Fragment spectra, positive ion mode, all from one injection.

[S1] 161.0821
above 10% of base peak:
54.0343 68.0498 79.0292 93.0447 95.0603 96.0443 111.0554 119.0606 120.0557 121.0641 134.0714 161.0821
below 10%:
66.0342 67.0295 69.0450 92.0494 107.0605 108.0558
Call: Ion formula C8H9N4+; adduct and structure open. Estimated probability 1.00. RT = 0.0 min.
Fragment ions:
- 54.0343: C3H4N+ (C5H5N3 lost)
- 66.0342: C4H4N+ (C4H5N3 lost)
- 67.0295: C3H3N2+ (C5H6N2 lost)
- 68.0498: C4H6N+ (C4H3N3 lost)
- 69.0450: C3H5N2+ (C5H4N2 lost)
- 79.0292: C4H3N2+ (C4H6N2 lost)
- 92.0494: C6H6N+ (C2H3N3 lost)
- 93.0447: C5H5N2+ (C3H4N2 lost)
- 95.0603: C5H7N2+ (C3H2N2 lost)
- 107.0605: C6H7N2+ (C2H2N2 lost)
- 108.0558: C5H6N3+ (C3H3N lost)
- 119.0606: C7H7N2+ (CH2N2 lost)
- 120.0557: C6H6N3+ (C2H3N lost)
- 121.0641: C6H7N3+•
- 134.0714: C7H8N3+ (HCN lost)
- 161.0821: C8H9N4+ (precursor)

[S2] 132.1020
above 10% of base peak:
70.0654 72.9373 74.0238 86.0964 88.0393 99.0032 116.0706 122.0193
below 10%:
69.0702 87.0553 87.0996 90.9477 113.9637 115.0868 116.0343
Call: Ion formula C6H14NO2+; adduct and structure open. Class: Carboxylic acids and derivatives. May be an in-source fragment. Estimated probability 1.00. RT = 0.3 min.
Fragment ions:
- 69.0702: C5H9+ (CH5NO2 lost)
- 70.0654: C4H8N+ (C2H6O2 lost)
- 74.0238: C2H4NO2+ (C4H10 lost)
- 86.0964: C5H12N+ (CH2O2 lost)
- 88.0393: C3H6NO2+ (C3H8 lost)
- 116.0706: C5H10NO2+ (CH4 lost)

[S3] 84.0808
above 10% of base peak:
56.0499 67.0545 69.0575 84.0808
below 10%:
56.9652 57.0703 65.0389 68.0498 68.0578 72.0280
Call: Ion formula C5H10N+; adduct and structure open. Estimated probability 0.92. RT = 0.3 min.
Fragment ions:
- 56.0499: C3H6N+ (C2H4 lost)
- 57.0703: C4H9+ (HCN lost)
- 67.0545: C5H7+ (NH3 lost)
- 68.0498: C4H6N+ (CH4 lost)
- 84.0808: C5H10N+ (precursor)

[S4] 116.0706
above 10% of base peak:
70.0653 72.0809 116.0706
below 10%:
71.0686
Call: Ion formula C5H10NO2+; adduct and structure open. Class: Carboxylic acids and derivatives. May be an in-source fragment. Estimated probability 1.00. RT = 0.3 min.
Fragment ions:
- 70.0653: C4H8N+ (CH2O2 lost)
- 72.0809: C4H10N+ (CO2 lost)
- 116.0706: C5H10NO2+ (precursor)

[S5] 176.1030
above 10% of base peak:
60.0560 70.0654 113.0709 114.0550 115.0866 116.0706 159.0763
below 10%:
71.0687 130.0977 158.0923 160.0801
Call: Citrulline, C6H13N3O3, [M+H]+, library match (level 2). SMILES NC(=O)NCCCC(N)C(=O)O. (Organic acids and derivatives / Carboxylic acids and derivatives). RT = 0.3 min.
Fragment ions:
- 70.0654: C4H8N+ (C2H6N2O3 lost)
- 113.0709: C5H9N2O+ (CH5NO2 lost)
- 114.0550: C5H8NO2+ (CH6N2O lost)
- 115.0866: C5H11N2O+ (CH3NO2 lost)
- 116.0706: C5H10NO2+ (CH4N2O lost)
- 130.0977: C5H12N3O+ (CH2O2 lost)
- 159.0763: C6H11N2O3+ (NH3 lost)

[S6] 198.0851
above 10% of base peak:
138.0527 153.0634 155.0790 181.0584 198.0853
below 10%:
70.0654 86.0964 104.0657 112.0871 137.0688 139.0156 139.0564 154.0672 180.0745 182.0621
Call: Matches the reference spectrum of Citrulline. Formula C6H13N3O3, ion [M+Na]+, structure NC(=O)NCCCC(N)C(=O)O. Compound class: Organic acids and derivatives > Carboxylic acids and derivatives. RT = 0.3 min.
Fragment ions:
- 137.0688: C5H10N2NaO+ (CH3NO2 lost)
- 138.0527: C5H9NNaO2+ (CH4N2O lost)
- 153.0634: C5H10N2NaO2+ (CH3NO lost)
- 155.0790: C5H12N2NaO2+ (HNCO lost)
- 180.0745: C6H11N3NaO2+ (H2O lost)
- 181.0584: C6H10N2NaO3+ (NH3 lost)
- 198.0853: C6H13N3NaO3+ (precursor)

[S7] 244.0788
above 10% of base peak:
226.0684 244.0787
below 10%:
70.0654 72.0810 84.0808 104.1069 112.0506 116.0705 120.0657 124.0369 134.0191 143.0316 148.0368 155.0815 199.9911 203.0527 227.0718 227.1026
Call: Ion C8H15NNaO6+, likely [M+Na]+ of C8H15NO6; structure open. Class: Organooxygen compounds. Estimated probability 0.98. RT = 0.3 min.
Chance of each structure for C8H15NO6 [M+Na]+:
- 9% C=C(O)NC1C(O)OC(CO)C(O)C1O
- 4% N-Acetyl-D-Mannosamine, CC(=O)NC(C=O)C(O)C(O)C(O)CO
- 87% none of these
Fragment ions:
- 70.0654: C4H8N+ (C4H7NaO6 lost)
- 72.0810: C4H10N+ (C4H5NaO6 lost)
- 84.0808: C5H10N+ (C3H5NaO6 lost)
- 104.1069: C5H14NO+ (C3HNaO5 lost)
- 116.0705: C5H10NO2+ (C3H5NaO4 lost)
- 120.0657: C4H10NO3+ (C4H5NaO3 lost)
- 124.0369: C4H7NNaO2+ (C4H8O4 lost)
- 143.0316: C4H8NaO4+ (C4H7NO2 lost)
- 203.0527: C6H12NaO6+ (C2H3N lost)
- 226.0684: C8H13NNaO5+ (H2O lost)
- 244.0787: C8H15NNaO6+ (precursor)

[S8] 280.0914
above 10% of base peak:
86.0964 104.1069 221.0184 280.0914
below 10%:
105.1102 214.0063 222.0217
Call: Best structure, with high confidence: Glycero-3-phosphocholine, C[N+](C)(C)CCOP(=O)([O-])OCC(O)CO (C8H20NO6P, [M+Na]+). Class: Glycerophospholipids. Estimated probability 0.97. RT = 0.3 min.
Chance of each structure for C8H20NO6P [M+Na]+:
- 97% Glycero-3-phosphocholine, C[N+](C)(C)CCOP(=O)([O-])OCC(O)CO
- 3% none of these
Fragment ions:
- 86.0964: C5H12N+ (C3H8NaO6P lost)
- 104.1069: C5H14NO+ choline
- 221.0184: C5H11NaO6P+ (C3H9N lost)
- 280.0914: C8H20NNaO6P+ (precursor)

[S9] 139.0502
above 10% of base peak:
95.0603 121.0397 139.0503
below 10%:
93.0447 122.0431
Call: [M+H]+, C6H6N2O2, O=C(O)C=Cc1c[nH]cn1, Urocanic acid [level 2]. (Azoles). RT = 0.3 min.
Fragment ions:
- 93.0447: C5H5N2+ (CH2O2 lost)
- 95.0603: C5H7N2+ (CO2 lost)
- 121.0397: C6H5N2O+ (H2O lost)
- 139.0503: C6H7N2O2+ (precursor)

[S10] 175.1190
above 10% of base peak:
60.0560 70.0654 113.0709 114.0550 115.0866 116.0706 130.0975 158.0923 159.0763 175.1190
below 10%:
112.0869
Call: Best structure, with high confidence: Arginine, NC(N)=NCCCC(N)C(=O)O (C6H14N4O2, [M+H]+). Class: Carboxylic acids and derivatives. Estimated probability 0.92. RT = 0.3 min.
Chance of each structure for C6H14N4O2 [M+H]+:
- 92% Arginine, NC(N)=NCCCC(N)C(=O)O
- 8% none of these
Fragment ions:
- 70.0654: C4H8N+ (C2H7N3O2 lost)
- 112.0869: C5H10N3+ (CH5NO2 lost)
- 113.0709: C5H9N2O+ (CH6N2O lost)
- 114.0550: C5H8NO2+ (CH7N3 lost)
- 115.0866: C5H11N2O+ (CH4N2O lost)
- 116.0706: C5H10NO2+ (CH5N3 lost)
- 130.0975: C5H12N3O+ (CH3NO lost)
- 158.0923: C6H12N3O2+ (NH3 lost)
- 175.1190: C6H15N4O2+ (precursor)

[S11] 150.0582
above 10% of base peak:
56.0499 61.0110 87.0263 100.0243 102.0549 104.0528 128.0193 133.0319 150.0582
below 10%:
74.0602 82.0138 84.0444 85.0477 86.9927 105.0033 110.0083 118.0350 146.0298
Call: Formula C5H11NO2S, ion [M+H]+. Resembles Methionine (CSCCC(N)C(=O)O) but not peak for peak; possibly an isomer. Class: Carboxylic acids and derivatives. RT = 0.4 min.
Fragment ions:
- 56.0499: C3H6N+ (C2H6O2S lost)
- 61.0110: C2H5S+ (C3H7NO2 lost)
- 74.0602: C3H8NO+ (C2H4OS lost)
- 84.0444: C4H6NO+ (CH6OS lost)
- 87.0263: C4H7S+ (CH5NO2 lost)
- 102.0549: C4H8NO2+ (CH4S lost)
- 104.0528: C4H10NS+ (CH2O2 lost)
- 133.0319: C5H9O2S+ (NH3 lost)
- 150.0582: C5H12NO2S+ (precursor)

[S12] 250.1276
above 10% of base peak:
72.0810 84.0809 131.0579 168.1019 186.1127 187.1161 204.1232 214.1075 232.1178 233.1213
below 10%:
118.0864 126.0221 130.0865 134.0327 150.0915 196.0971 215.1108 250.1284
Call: Ion C10H20NO6+, likely [M+H]+ of C10H19NO6; structure open. Class: Carboxylic acids and derivatives. Estimated probability 0.99. RT = 0.4 min.
Chance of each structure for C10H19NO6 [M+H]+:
- 14% CC(C)C(NCC1(O)OCC(O)C1O)C(=O)O (in silico)
- 13% CC(C)C(NCC(=O)C(O)C(O)CO)C(=O)O
- 4% O=C(O)CCCCNCC1(O)OCC(O)C1O
- 69% none of these
Fragment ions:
- 72.0810: C4H10N+ (C6H10O6 lost)
- 84.0809: C5H10N+ (C5H10O6 lost)
- 118.0864: C5H12NO2+ (C5H8O4 lost)
- 130.0865: C6H12NO2+ (C4H8O4 lost)
- 150.0915: C9H12NO+ (CH8O5 lost)
- 168.1019: C9H14NO2+ (CH6O4 lost)
- 186.1127: C9H16NO3+ (CH2O2 + H2O lost)
- 196.0971: C10H14NO3+ (3 H2O lost)
- 204.1232: C9H18NO4+ (CH2O2 lost)
- 214.1075: C10H16NO4+ (2 H2O lost)
- 232.1178: C10H18NO5+ (H2O lost)
- 250.1284: C10H20NO6+ (precursor)

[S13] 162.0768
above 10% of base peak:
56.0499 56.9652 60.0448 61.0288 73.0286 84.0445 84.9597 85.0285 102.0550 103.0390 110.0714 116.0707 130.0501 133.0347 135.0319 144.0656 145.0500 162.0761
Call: Ion C6H12NO4+, likely [M+H]+ of C6H11NO4; structure open. Estimated probability 1.00. RT = 0.4 min.
Chance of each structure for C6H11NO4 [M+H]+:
- 48% Glutamic acid gamma methyl ester, COC(=O)CCC(N)C(=O)O
- 4% Aminoadipate, NC(CCCC(=O)O)C(=O)O
- 48% none of these
Fragment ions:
- 56.0499: C3H6N+ (C3H6O4 lost)
- 60.0448: C2H6NO+ (C4H6O3 lost)
- 61.0288: C2H5O2+ (C4H7NO2 lost)
- 73.0286: C3H5O2+ (C3H7NO2 lost)
- 84.0445: C4H6NO+ (C2H6O3 lost)
- 85.0285: C4H5O2+ (C2H7NO2 lost)
- 102.0550: C4H8NO2+ (C2H4O2 lost)
- 103.0390: C4H7O3+ (C2H5NO lost)
- 116.0707: C5H10NO2+ (CH2O2 lost)
- 130.0501: C5H8NO3+ (CH4O lost)
- 144.0656: C6H10NO3+ (H2O lost)
- 145.0500: C6H9O4+ (NH3 lost)
- 162.0761: C6H12NO4+ (precursor)

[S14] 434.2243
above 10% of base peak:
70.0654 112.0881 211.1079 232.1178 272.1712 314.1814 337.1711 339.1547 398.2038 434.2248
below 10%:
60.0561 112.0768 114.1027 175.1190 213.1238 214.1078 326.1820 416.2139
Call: Ion C17H32N5O8+, likely [M+H]+ of C17H31N5O8; structure open. Class: Carboxylic acids and derivatives. Estimated probability 0.97. RT = 0.4 min.
Fragment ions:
- 70.0654: C4H8N+
- 112.0768: C6H10NO+
- 114.1027: C5H12N3+
- 175.1190: C6H15N4O2+
- 211.1079: C10H15N2O3+
- 213.1238: C10H17N2O3+
- 272.1712: C11H22N5O3+ (C6H10O5 lost)
- 337.1711: C12H25N4O7+ (C5H7NO lost)
- 339.1547: C16H23N2O6+ (CH9N3O2 lost)
- 398.2038: C17H28N5O6+ (2 H2O lost)
- 416.2139: C17H30N5O7+ (H2O lost)
- 434.2248: C17H32N5O8+ (precursor)

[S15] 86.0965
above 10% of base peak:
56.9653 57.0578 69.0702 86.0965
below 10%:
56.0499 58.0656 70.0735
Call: Ion formula C5H12N+; adduct and structure open. Estimated probability 1.00. RT = 0.4 min.
Chance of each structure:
- 5% 1-amino-2-methylbutan-2-ol, CCC(C)(O)CN as [M+H-H2O]+
- 5% 2-methylbutan-1-imine, CCC(C)C=N as [M+H]+
- 90% none of these
Fragment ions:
- 56.0499: C3H6N+ (C2H6 lost)
- 58.0656: C3H8N+ (C2H4 lost)
- 69.0702: C5H9+ (NH3 lost)
- 86.0965: C5H12N+ (precursor)

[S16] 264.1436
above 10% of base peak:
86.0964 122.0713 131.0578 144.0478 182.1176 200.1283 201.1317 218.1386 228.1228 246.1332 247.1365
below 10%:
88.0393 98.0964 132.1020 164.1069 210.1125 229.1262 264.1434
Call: Ion C11H22NO6+, likely [M+H]+ of C11H21NO6; structure open. Class: Carboxylic acids and derivatives. Estimated probability 0.99. RT = 0.4 min.
Chance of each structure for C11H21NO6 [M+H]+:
- 19% CC(C)CC(NCC(=O)C(O)C(O)CO)C(=O)O
- 6% CC(C)CC(NCC1(O)OCC(O)C1O)C(=O)O (in silico)
- 75% none of these
Fragment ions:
- 86.0964: C5H12N+ (C6H10O6 lost)
- 88.0393: C3H6NO2+ (C8H16O4 lost)
- 98.0964: C6H12N+ (C5H10O6 lost)
- 132.1020: C6H14NO2+ (C5H8O4 lost)
- 164.1069: C10H14NO+ (CH8O5 lost)
- 182.1176: C10H16NO2+ (CH6O4 lost)
- 200.1283: C10H18NO3+ (CH2O2 + H2O lost)
- 210.1125: C11H16NO3+ (3 H2O lost)
- 218.1386: C10H20NO4+ (CH2O2 lost)
- 228.1228: C11H18NO4+ (2 H2O lost)
- 246.1332: C11H20NO5+ (H2O lost)
- 264.1434: C11H22NO6+ (precursor)

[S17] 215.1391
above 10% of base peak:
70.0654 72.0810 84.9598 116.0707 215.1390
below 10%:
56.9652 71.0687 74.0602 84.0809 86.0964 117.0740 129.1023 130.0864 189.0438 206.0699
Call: Level 3: C10H18N2O3 | [M+H]+ | Valylproline or isomer | C(=O)(C(N)C(C)C)N1CCCC1C(=O)O Could also be H-Pro-Val-OH (CC(C)C(NC(=O)C1CCCN1)C(=O)O). Class: Organic acids and derivatives / Carboxylic acids and derivatives. RT = 0.5 min.
Fragment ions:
- 70.0654: C4H8N+ (C6H11NO3 lost)
- 72.0810: C4H10N+ (C6H9NO3 lost)
- 74.0602: C3H8NO+ (C7H11NO2 lost)
- 84.0809: C5H10N+ (C5H9NO3 lost)
- 86.0964: C5H12N+ (C5H7NO3 lost)
- 116.0707: C5H10NO2+ (C5H9NO lost)
- 129.1023: C6H13N2O+ (C4H6O2 lost)
- 130.0864: C6H12NO2+ (C4H7NO lost)
- 215.1390: C10H19N2O3+ (precursor)

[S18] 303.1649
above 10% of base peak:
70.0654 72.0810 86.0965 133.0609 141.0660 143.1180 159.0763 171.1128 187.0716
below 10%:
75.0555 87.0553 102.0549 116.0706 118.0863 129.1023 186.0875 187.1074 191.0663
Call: Ion C12H23N4O5+, likely [M+H]+ of C12H22N4O5; structure open. Class: Polypeptides. Estimated probability 1.00. RT = 0.5 min.
Fragment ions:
- 70.0654: C4H8N+
- 72.0810: C4H10N+
- 75.0555: C2H7N2O+
- 86.0965: C5H12N+
- 87.0553: C3H7N2O+
- 102.0549: C4H8NO2+
- 116.0706: C5H10NO2+ (C7H13N3O3 lost)
- 118.0863: C5H12NO2+ (C7H11N3O3 lost)
- 129.1023: C6H13N2O+ (C6H10N2O4 lost)
- 133.0609: C4H9N2O3+ (C8H14N2O2 lost)
- 141.0660: C6H9N2O2+ (C6H14N2O3 lost)
- 143.1180: C7H15N2O+ (C5H8N2O4 lost)
- 159.0763: C6H11N2O3+ (C6H12N2O2 lost)
- 171.1128: C8H15N2O2+ (C4H8N2O3 lost)
- 186.0875: C7H12N3O3+ (C5H11NO2 lost)
- 187.0716: C7H11N2O4+ (C5H12N2O lost)
- 187.1074: C8H15N2O3+ (C4H8N2O2 lost)
- 191.0663: C6H11N2O5+ (C6H12N2 lost)

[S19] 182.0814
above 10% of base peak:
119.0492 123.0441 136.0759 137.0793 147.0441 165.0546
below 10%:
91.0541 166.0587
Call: C9H11NO3, seen as [M+H]+. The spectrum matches Tyrosine, NC(Cc1ccc(O)cc1)C(=O)O (MSI level 2). (Organic acids and derivatives / Carboxylic acids and derivatives). RT = 0.5 min.
Fragment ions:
- 91.0541: C7H7+ (C2H5NO3 lost)
- 119.0492: C8H7O+ (CH5NO2 lost)
- 123.0441: C7H7O2+ (C2H5NO lost)
- 136.0759: C8H10NO+ (CH2O2 lost)
- 147.0441: C9H7O2+ (H2O + NH3 lost)
- 165.0546: C9H9O3+ (NH3 lost)

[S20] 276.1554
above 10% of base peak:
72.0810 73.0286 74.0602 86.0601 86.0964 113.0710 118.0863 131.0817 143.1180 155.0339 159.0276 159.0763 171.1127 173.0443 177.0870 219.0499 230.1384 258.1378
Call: Ion C11H22N3O5+, likely [M+H]+ of C11H21N3O5; structure open. Estimated probability 0.98. RT = 0.5 min.
Chance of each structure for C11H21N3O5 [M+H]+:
- 8% Gly-Ile-Ser, CCC(C)C(NC(=O)CN)C(=O)NC(CO)C(=O)O
- 4% Gly-Leu-Ser, CC(C)CC(NC(=O)CN)C(=O)NC(CO)C(=O)O
- 88% none of these
Fragment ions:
- 72.0810: C4H10N+
- 73.0286: C3H5O2+
- 74.0602: C3H8NO+
- 86.0601: C4H8NO+ (C7H14N2O4 lost)
- 86.0964: C5H12N+ (C6H10N2O5 lost)
- 113.0710: C5H9N2O+ (C6H13NO4 lost)
- 118.0863: C5H12NO2+ (C6H10N2O3 lost)
- 131.0817: C5H11N2O2+ (C6H11NO3 lost)
- 143.1180: C7H15N2O+ (C4H7NO4 lost)
- 159.0763: C6H11N2O3+ (C5H11NO2 lost)
- 171.1127: C8H15N2O2+ (C3H7NO3 lost)
- 173.0443: C7H9O5+ (C4H13N3 lost)
- 177.0870: C6H13N2O4+ (C5H9NO lost)

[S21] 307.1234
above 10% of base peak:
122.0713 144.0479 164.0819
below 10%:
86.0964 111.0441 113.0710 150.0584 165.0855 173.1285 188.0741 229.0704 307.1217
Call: Ion C14H19N4O2S+, likely [M]+ of C14H19N4O2S; structure open. Class: Diazines. Estimated probability 0.95. RT = 0.5 min.
Chance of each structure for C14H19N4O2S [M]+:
- 20% CC(=O)Nc1nc(C)ncc1C[n+]1csc(CCO)c1C (in silico)
- 7% CC(=O)OCCc1sc[n+](Cc2cnc(C)nc2N)c1C
- 73% none of these
Fragment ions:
- 86.0964: C5H12N+
- 111.0441: C6H7O2+ (C8H12N4S lost)
- 113.0710: C5H9N2O+ (C9H10N2OS lost)
- 122.0713: C6H8N3+ (C8H11NO2S lost)
- 144.0479: C6H10NOS+ (C8H9N3O lost)
- 150.0584: C5H12NO2S+ (C9H7N3 lost)
- 164.0819: C8H10N3O+ (C6H9NOS lost)
- 188.0741: C8H14NO2S+ (C6H5N3 lost)
- 229.0704: C11H9N4O2+ (C3H10S lost)
- 307.1217: C14H19N4O2S+ (precursor)

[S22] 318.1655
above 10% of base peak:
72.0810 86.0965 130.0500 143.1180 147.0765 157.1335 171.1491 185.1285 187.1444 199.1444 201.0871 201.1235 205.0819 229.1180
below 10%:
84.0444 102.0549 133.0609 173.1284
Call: Ion C13H24N3O6+, likely [M+H]+ of C13H23N3O6; structure open. Class: Polypeptides. Estimated probability 1.00. RT = 0.5 min.
Fragment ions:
- 72.0810: C4H10N+
- 84.0444: C4H6NO+
- 86.0965: C5H12N+
- 102.0549: C4H8NO2+
- 130.0500: C5H8NO3+ (C8H16N2O3 lost)
- 133.0609: C4H9N2O3+ (C9H15NO3 lost)
- 143.1180: C7H15N2O+ (C6H9NO5 lost)
- 147.0765: C5H11N2O3+ (C8H13NO3 lost)
- 157.1335: C8H17N2O+ (C5H7NO5 lost)
- 171.1491: C9H19N2O+ (C4H5NO5 lost)
- 173.1284: C8H17N2O2+ (C5H7NO4 lost)
- 185.1285: C9H17N2O2+ (C4H7NO4 lost)
- 187.1444: C9H19N2O2+ (C4H5NO4 lost)
- 199.1444: C10H19N2O2+ (C3H5NO4 lost)
- 201.0871: C8H13N2O4+ (C5H11NO2 lost)
- 201.1235: C9H17N2O3+ (C4H7NO3 lost)
- 205.0819: C7H13N2O5+ (C6H11NO lost)
- 229.1180: C10H17N2O4+ (C3H7NO2 lost)

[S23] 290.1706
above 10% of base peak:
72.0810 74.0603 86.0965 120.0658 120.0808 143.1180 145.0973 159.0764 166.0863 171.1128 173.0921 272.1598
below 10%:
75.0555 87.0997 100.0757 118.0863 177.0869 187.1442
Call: Ion C12H24N3O5+, likely [M+H]+ of C12H23N3O5; structure open. Estimated probability 0.97. RT = 0.6 min.
Fragment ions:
- 72.0810: C4H10N+
- 74.0603: C3H8NO+
- 75.0555: C2H7N2O+
- 86.0965: C5H12N+
- 100.0757: C5H10NO+ (C7H14N2O4 lost)
- 118.0863: C5H12NO2+ (C7H12N2O3 lost)
- 120.0658: C4H10NO3+ (C8H14N2O2 lost)
- 120.0808: C8H10N+ (C4H14N2O5 lost)
- 143.1180: C7H15N2O+ (C5H9NO4 lost)
- 145.0973: C6H13N2O2+ (C6H11NO3 lost)
- 159.0764: C6H11N2O3+ (C6H13NO2 lost)
- 166.0863: C9H12NO2+ (C3H12N2O3 lost)
- 171.1128: C8H15N2O2+ (C4H9NO3 lost)
- 173.0921: C7H13N2O3+ (C5H11NO2 lost)
- 177.0869: C6H13N2O4+ (C6H11NO lost)
- 187.1442: C9H19N2O2+ (C3H5NO3 lost)
- 272.1598: C12H22N3O4+ (H2O lost)

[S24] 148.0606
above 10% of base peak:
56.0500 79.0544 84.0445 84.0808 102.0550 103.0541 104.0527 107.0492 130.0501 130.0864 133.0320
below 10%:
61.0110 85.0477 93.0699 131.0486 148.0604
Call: Best structure, with high confidence: glutamic acid, NC(CCC(=O)O)C(=O)O (C5H9NO4, [M+H]+). Class: Carboxylic acids and derivatives. Estimated probability 0.95. RT = 0.6 min.
Chance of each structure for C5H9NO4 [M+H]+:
- 95% glutamic acid, NC(CCC(=O)O)C(=O)O
- 5% none of these
Fragment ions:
- 56.0500: C3H6N+ (C2H4O4 lost)
- 84.0445: C4H6NO+ (CH2O2 + H2O lost)
- 102.0550: C4H8NO2+ (CH2O2 lost)
- 130.0501: C5H8NO3+ (H2O lost)
- 148.0604: C5H10NO4+ (precursor)

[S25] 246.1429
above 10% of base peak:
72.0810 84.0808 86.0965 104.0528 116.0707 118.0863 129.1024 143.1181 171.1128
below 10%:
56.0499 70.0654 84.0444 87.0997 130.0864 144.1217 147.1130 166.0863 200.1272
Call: Ion C10H20N3O4+, likely [M+H]+ of C10H19N3O4; structure open. Class: Carboxylic acids and derivatives. Estimated probability 1.00. RT = 0.6 min.
Chance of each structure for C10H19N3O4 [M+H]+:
- 10% Gly-Leu-Gly, CC(C)CC(NC(=O)CN)C(=O)NCC(=O)O
- 6% Gly-Ile-Gly, CCC(C)C(NC(=O)CN)C(=O)NCC(=O)O
- 84% none of these
Fragment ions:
- 56.0499: C3H6N+ (C7H14N2O4 lost)
- 70.0654: C4H8N+ (C6H12N2O4 lost)
- 72.0810: C4H10N+ (C6H10N2O4 lost)
- 84.0444: C4H6NO+ (C6H14N2O3 lost)
- 84.0808: C5H10N+ (C5H10N2O4 lost)
- 86.0965: C5H12N+ (C5H8N2O4 lost)
- 116.0707: C5H10NO2+ (C5H10N2O2 lost)
- 118.0863: C5H12NO2+ (C5H8N2O2 lost)
- 129.1024: C6H13N2O+ (C4H7NO3 lost)
- 130.0864: C6H12NO2+ (C4H8N2O2 lost)
- 143.1181: C7H15N2O+ (C3H5NO3 lost)
- 147.1130: C6H15N2O2+ (C4H5NO2 lost)
- 166.0863: C9H12NO2+ (CH8N2O2 lost)
- 171.1128: C8H15N2O2+ (C2H5NO2 lost)

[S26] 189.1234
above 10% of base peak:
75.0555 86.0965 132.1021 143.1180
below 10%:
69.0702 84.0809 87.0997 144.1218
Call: Ion formula C8H17N2O3+; adduct and structure open. Class: Carboxylic acids and derivatives. Estimated probability 1.00. RT = 0.6 min.
Fragment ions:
- 69.0702: C5H9+ (C3H8N2O3 lost)
- 75.0555: C2H7N2O+ (C6H10O2 lost)
- 84.0809: C5H10N+ (C3H7NO3 lost)
- 86.0965: C5H12N+ (C3H5NO3 lost)
- 132.1021: C6H14NO2+ (C2H3NO lost)
- 143.1180: C7H15N2O+ (CH2O2 lost)

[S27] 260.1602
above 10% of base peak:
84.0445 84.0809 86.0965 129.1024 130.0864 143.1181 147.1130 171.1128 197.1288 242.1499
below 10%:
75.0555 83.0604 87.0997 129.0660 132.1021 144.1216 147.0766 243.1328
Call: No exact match. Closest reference: Gly-Ile, CCC(C)C(NC(=O)CN)C(=O)O ([M+H]+ 189.1234), shifted by +71.0371 (+C3H5NO). 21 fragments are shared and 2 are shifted. So [M+H]+ of C11H21N3O4. Treat the relationship as a lead only. RT = 0.6 min.
Fragment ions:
- 75.0555: C2H7N2O+ (C9H15NO3 lost)
- 84.0445: C4H6NO+ (C7H16N2O3 lost)
- 84.0809: C5H10N+ (C6H12N2O4 lost)
- 86.0965: C5H12N+ (C6H10N2O4 lost)
- 129.1024: C6H13N2O+ (C5H9NO3 lost)
- 130.0864: C6H12NO2+ (C5H10N2O2 lost)
- 132.1021: C6H14NO2+ (C5H8N2O2 lost)
- 143.1181: C7H15N2O+ (C4H7NO3 lost)
- 147.1130: C6H15N2O2+ (C5H7NO2 lost)
- 171.1128: C8H15N2O2+ (C3H7NO2 lost)
- 197.1288: C10H17N2O2+ (CH5NO2 lost)
- 242.1499: C11H20N3O3+ (H2O lost)
- 243.1328: C11H19N2O4+ (NH3 lost)

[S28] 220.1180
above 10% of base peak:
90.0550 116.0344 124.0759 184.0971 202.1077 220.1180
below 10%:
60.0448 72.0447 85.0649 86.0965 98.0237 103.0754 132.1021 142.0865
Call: [M+H]+, C9H17NO5, C(CNC(=O)C(O)C(C)(C)CO)C(=O)O, pantothenic acid [level 2]. (Organic oxygen compounds / Organooxygen compounds). RT = 0.7 min.
Fragment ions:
- 72.0447: C3H6NO+ (C6H12O4 lost)
- 85.0649: C5H9O+ (C4H9NO4 lost)
- 86.0965: C5H12N+ (C4H6O5 lost)
- 90.0550: C3H8NO2+ (C6H10O3 lost)
- 98.0237: C4H4NO2+ (C5H14O3 lost)
- 103.0754: C5H11O2+ (C4H7NO3 lost)
- 116.0344: C4H6NO3+ (C5H12O2 lost)
- 124.0759: C7H10NO+ (C2H8O4 lost)
- 142.0865: C7H12NO2+ (C2H6O3 lost)
- 184.0971: C9H14NO3+ (2 H2O lost)
- 202.1077: C9H16NO4+ (H2O lost)
- 220.1180: C9H18NO5+ (precursor)

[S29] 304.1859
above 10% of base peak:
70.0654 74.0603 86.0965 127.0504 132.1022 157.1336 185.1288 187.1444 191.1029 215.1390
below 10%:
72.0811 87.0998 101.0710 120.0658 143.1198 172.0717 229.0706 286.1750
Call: Ion C13H26N3O5+, likely [M+H]+ of C13H25N3O5; structure open. Class: Polypeptides. Estimated probability 0.97. RT = 0.7 min.
Chance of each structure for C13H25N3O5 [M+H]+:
- 24% Ile-Ala-Thr, CCC(C)C(N)C(=O)NC(C)C(=O)NC(C(=O)O)C(C)O
- 6% Leu-Ala-Thr, CC(C)CC(N)C(=O)NC(C)C(=O)NC(C(=O)O)C(C)O
- 70% none of these
Fragment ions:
- 70.0654: C4H8N+
- 72.0811: C4H10N+
- 74.0603: C3H8NO+
- 86.0965: C5H12N+
- 101.0710: C4H9N2O+
- 120.0658: C4H10NO3+ (C9H16N2O2 lost)
- 127.0504: C5H7N2O2+ (C8H19NO3 lost)
- 132.1022: C6H14NO2+ (C7H12N2O3 lost)
- 157.1336: C8H17N2O+ (C5H9NO4 lost)
- 172.0717: C6H10N3O3+ (C7H16O2 lost)
- 185.1288: C9H17N2O2+ (C4H9NO3 lost)
- 187.1444: C9H19N2O2+ (C4H7NO3 lost)
- 191.1029: C7H15N2O4+ (C6H11NO lost)
- 215.1390: C10H19N2O3+ (C3H7NO2 lost)
- 286.1750: C13H24N3O4+ (H2O lost)

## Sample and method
Sample origin: Mus musculus
Instrument: Q-Exactive
Study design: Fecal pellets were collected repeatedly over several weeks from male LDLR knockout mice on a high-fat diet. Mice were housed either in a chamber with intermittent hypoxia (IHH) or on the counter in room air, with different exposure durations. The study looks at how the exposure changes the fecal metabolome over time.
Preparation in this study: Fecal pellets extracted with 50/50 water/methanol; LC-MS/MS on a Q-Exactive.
This injection: cage: 9; latitude and longitude as deposited: 32.84 N, 117.26 W; material: feces; genotype: LDLR knockout; setting: In chamber; extract: 50/50 water/methanol; dose: 4 weeks; time: collection 4; medium: high-fat diet; treatment: intermittent hypoxia (IHH)
Study: Mouse Fecal Metabolites
